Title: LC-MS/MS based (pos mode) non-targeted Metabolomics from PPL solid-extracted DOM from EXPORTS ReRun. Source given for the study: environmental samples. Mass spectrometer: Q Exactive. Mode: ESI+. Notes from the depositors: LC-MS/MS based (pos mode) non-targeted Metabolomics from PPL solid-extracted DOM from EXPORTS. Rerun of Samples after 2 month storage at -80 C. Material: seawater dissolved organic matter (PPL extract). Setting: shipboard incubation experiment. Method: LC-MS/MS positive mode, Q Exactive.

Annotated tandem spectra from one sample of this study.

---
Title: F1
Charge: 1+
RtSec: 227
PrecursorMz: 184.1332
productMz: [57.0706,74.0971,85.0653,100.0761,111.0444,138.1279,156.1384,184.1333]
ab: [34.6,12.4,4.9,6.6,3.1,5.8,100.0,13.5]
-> Ion formula C10H18NO2+; adduct and structure open. (p = 1.00).
Annotated peaks: 57.0706: C4H9+; 74.0971: C4H12N+; 85.0653: C5H9O+; 100.0761: C5H10NO+; 138.1279: C9H16N+; 156.1384: C9H18NO+; 184.1333: C10H18NO2+ precursor

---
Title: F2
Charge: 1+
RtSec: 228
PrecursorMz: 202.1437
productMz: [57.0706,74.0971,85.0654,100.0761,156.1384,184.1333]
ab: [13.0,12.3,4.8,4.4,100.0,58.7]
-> C10H20NO3+; most likely C10H19NO3 as [M+H]+. No structure assigned. Class: Carboxylic acids and derivatives. (p = 0.92).
Annotated peaks: 57.0706: C4H9+; 74.0971: C4H12N+; 85.0654: C5H9O+; 100.0761: C5H10NO+; 156.1384: C9H18NO+; 184.1333: C10H18NO2+

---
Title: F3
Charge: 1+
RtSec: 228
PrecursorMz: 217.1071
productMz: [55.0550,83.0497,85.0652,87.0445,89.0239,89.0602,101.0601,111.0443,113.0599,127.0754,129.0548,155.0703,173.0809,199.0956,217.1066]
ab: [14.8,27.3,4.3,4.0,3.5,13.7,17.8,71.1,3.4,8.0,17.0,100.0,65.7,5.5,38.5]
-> Ion formula C10H17O5+; adduct and structure open. (p = 0.99).
Annotated peaks: 55.0550: C4H7+; 83.0497: C5H7O+; 85.0652: C5H9O+; 87.0445: C4H7O2+; 89.0602: C4H9O2+; 101.0601: C5H9O2+; 111.0443: C6H7O2+; 127.0754: C7H11O2+; 129.0548: C6H9O3+; 155.0703: C8H11O3+; 173.0809: C8H13O4+; 217.1066: C10H17O5+ precursor

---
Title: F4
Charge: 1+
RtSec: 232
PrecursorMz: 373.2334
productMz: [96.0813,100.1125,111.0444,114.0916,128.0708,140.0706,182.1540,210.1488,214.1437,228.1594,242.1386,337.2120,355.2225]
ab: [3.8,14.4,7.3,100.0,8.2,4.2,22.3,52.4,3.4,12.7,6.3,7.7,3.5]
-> Ion formula C18H33N2O6+; adduct and structure open. Class: Carboxylic acids and derivatives. (p = 1.00).
Annotated peaks: 100.1125: C6H14N+; 111.0444: C6H7O2+; 114.0916: C6H12NO+; 128.0708: C6H10NO2+; 140.0706: C7H10NO2+; 182.1540: C11H20NO+; 210.1488: C12H20NO2+; 228.1594: C12H22NO3+; 242.1386: C12H20NO4+; 337.2120: C18H29N2O4+

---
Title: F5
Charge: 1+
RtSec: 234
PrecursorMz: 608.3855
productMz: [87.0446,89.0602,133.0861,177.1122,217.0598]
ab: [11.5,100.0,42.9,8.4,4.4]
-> Best structure, with high confidence: HO-PEG13-OH, OCCOCCOCCOCCOCCOCCOCCOCCOCCOCCOCCOCCOCCO (C26H54O14, [M+NH4]+). Class: Organooxygen compounds. (p = 0.97).
Annotated peaks: 87.0446: C4H7O2+; 89.0602: C4H9O2+ from *CCOCCO; 133.0861: C6H13O3+ from *CCOCCOCCO; 177.1122: C8H17O4+ from *CCOCCOCCOCCO
Candidates for C26H54O14 [M+NH4]+, with the chance of each: HO-PEG13-OH, OCCOCCOCCOCCOCCOCCOCCOCCOCCOCCOCCOCCOCCO, p=0.97; none of these, p=0.03

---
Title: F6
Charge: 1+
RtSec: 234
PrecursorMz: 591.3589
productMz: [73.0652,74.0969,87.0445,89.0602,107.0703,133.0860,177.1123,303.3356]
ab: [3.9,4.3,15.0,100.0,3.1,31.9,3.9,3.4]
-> Best structure, with high confidence: HO-PEG13-OH, OCCOCCOCCOCCOCCOCCOCCOCCOCCOCCOCCOCCOCCO (C26H54O14, [M+H]+). Class: Organooxygen compounds. (p = 0.95).
Annotated peaks: 87.0445: C4H7O2+; 89.0602: C4H9O2+ from *CCOCCO; 133.0860: C6H13O3+ from *CCOCCOCCO
Candidates for C26H54O14 [M+H]+, with the chance of each: HO-PEG13-OH, OCCOCCOCCOCCOCCOCCOCCOCCOCCOCCOCCOCCOCCO, p=0.95; none of these, p=0.05

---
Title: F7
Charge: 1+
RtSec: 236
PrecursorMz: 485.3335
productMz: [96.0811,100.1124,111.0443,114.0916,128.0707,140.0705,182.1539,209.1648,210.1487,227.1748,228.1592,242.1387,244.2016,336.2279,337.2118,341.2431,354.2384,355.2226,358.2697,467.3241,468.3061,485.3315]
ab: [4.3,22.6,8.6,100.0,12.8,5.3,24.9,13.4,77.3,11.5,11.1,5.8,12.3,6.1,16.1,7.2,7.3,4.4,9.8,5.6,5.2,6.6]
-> C24H45N4O6+; most likely C24H44N4O6 as [M+H]+. No structure assigned. Class: Fatty Acyls. (p = 0.98).
Annotated peaks: 96.0811: C6H10N+; 100.1124: C6H14N+; 111.0443: C6H7O2+; 114.0916: C6H12NO+; 128.0707: C6H10NO2+; 140.0705: C7H10NO2+; 182.1539: C11H20NO+; 209.1648: C12H21N2O+; 210.1487: C12H20NO2+; 228.1592: C12H22NO3+; 242.1387: C12H20NO4+; 336.2279: C18H30N3O3+; 354.2384: C18H32N3O4+; 355.2226: C18H31N2O5+; 467.3241: C24H43N4O5+; 485.3315: C24H45N4O6+ precursor

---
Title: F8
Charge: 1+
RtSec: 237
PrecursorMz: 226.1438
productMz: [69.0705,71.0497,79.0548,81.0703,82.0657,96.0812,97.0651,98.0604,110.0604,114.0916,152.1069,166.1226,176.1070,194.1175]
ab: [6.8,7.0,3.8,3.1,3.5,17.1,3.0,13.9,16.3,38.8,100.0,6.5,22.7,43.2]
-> C12H20NO3+; most likely C12H19NO3 as [M+H]+. No structure assigned. (p = 0.87).
Annotated peaks: 69.0705: C5H9+; 71.0497: C4H7O+; 96.0812: C6H10N+; 98.0604: C5H8NO+; 110.0604: C6H8NO+; 114.0916: C6H12NO+; 152.1069: C9H14NO+; 166.1226: C10H16NO+; 176.1070: C11H14NO+; 194.1175: C11H16NO2+

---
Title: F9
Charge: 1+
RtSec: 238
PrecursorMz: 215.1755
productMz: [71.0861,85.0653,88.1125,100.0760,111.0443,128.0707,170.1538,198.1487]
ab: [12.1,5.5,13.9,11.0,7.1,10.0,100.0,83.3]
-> C11H23N2O2+; most likely C11H22N2O2 as [M+H]+. No structure assigned. Class: Fatty Acyls. (p = 0.98).
Annotated peaks: 71.0861: C5H11+; 85.0653: C5H9O+; 88.1125: C5H14N+; 100.0760: C5H10NO+; 111.0443: C6H7O2+; 128.0707: C6H10NO2+; 170.1538: C10H20NO+; 198.1487: C11H20NO2+
Candidates for C11H22N2O2 [M+H]+, with the chance of each: N'-pentylhexanediamide, CCCCCNC(=O)CCCCC(N)=O, p=0.38; CCC(C)CNC(=O)CCCCC(N)=O (in silico), p=0.07; N'-(3-methylbutyl)hexanediamide, CC(C)CCNC(=O)CCCCC(N)=O, p=0.04; none of these, p=0.51

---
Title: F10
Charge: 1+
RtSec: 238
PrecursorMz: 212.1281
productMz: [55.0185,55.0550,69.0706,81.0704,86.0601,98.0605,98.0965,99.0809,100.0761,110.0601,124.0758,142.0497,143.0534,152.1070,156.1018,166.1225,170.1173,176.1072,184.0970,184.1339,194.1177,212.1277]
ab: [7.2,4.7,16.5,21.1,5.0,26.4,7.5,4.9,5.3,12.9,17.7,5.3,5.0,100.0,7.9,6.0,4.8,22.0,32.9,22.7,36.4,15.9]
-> Ion formula C11H18NO3+; adduct and structure open. (p = 1.00).
Annotated peaks: 55.0185: C3H3O+; 55.0550: C4H7+; 69.0706: C5H9+; 81.0704: C6H9+; 86.0601: C4H8NO+; 98.0605: C5H8NO+; 98.0965: C6H12N+; 99.0809: C6H11O+; 100.0761: C5H10NO+; 110.0601: C6H8NO+; 124.0758: C7H10NO+; 142.0497: C6H8NO3+; 152.1070: C9H14NO+; 156.1018: C8H14NO2+; 166.1225: C10H16NO+; 170.1173: C9H16NO2+; 176.1072: C11H14NO+; 184.0970: C9H14NO3+; 184.1339: C10H18NO2+; 194.1177: C11H16NO2+; 212.1277: C11H18NO3+ precursor

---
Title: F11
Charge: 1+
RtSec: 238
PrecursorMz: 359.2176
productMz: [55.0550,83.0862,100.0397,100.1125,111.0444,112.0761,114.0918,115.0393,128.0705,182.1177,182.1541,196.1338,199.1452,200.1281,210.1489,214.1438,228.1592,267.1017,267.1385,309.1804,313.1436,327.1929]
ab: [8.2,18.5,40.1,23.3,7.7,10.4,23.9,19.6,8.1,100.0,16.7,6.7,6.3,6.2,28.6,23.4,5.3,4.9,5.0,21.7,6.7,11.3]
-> C17H31N2O6+; most likely C17H30N2O6 as [M+H]+. No structure assigned. (p = 0.97).
Annotated peaks: 55.0550: C4H7+; 83.0862: C6H11+; 100.0397: C4H6NO2+; 100.1125: C6H14N+; 111.0444: C6H7O2+; 112.0761: C6H10NO+; 114.0918: C6H12NO+; 115.0393: C5H7O3+; 128.0705: C6H10NO2+; 182.1177: C10H16NO2+; 182.1541: C11H20NO+; 196.1338: C11H18NO2+; 199.1452: C10H19N2O2+; 200.1281: C10H18NO3+; 210.1489: C12H20NO2+; 214.1438: C11H20NO3+; 228.1592: C12H22NO3+; 327.1929: C16H27N2O5+

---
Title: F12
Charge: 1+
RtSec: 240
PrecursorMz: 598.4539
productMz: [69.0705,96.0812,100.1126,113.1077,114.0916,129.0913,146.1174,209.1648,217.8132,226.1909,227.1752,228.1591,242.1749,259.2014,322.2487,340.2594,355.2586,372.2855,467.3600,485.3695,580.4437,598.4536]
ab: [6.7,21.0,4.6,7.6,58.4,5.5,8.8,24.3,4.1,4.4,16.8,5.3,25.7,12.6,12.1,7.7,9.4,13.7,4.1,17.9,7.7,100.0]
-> C31H60N5O6+; most likely C31H59N5O6 as [M+H]+. No structure assigned. (p = 0.99).
Annotated peaks: 69.0705: C5H9+; 96.0812: C6H10N+; 100.1126: C6H14N+; 113.1077: C6H13N2+; 114.0916: C6H12NO+; 129.0913: C7H13O2+; 146.1174: C7H16NO2+; 209.1648: C12H21N2O+; 227.1752: C12H23N2O2+; 228.1591: C12H22NO3+; 242.1749: C13H24NO3+; 259.2014: C13H27N2O3+; 322.2487: C18H32N3O2+; 340.2594: C18H34N3O3+; 355.2586: C17H33N5O3+•; 372.2855: C19H38N3O4+; 467.3600: C25H47N4O4+; 485.3695: C25H49N4O5+; 580.4437: C31H58N5O5+; 598.4536: C31H60N5O6+ precursor
Candidates for C31H59N5O6 [M+H]+, with the chance of each: COC(=O)CCCCCNC(=O)CCCCCNC(=O)CCCCCNC(=O)CCCCCNC(=O)CCCCCN (in silico), p=0.18; none of these, p=0.82
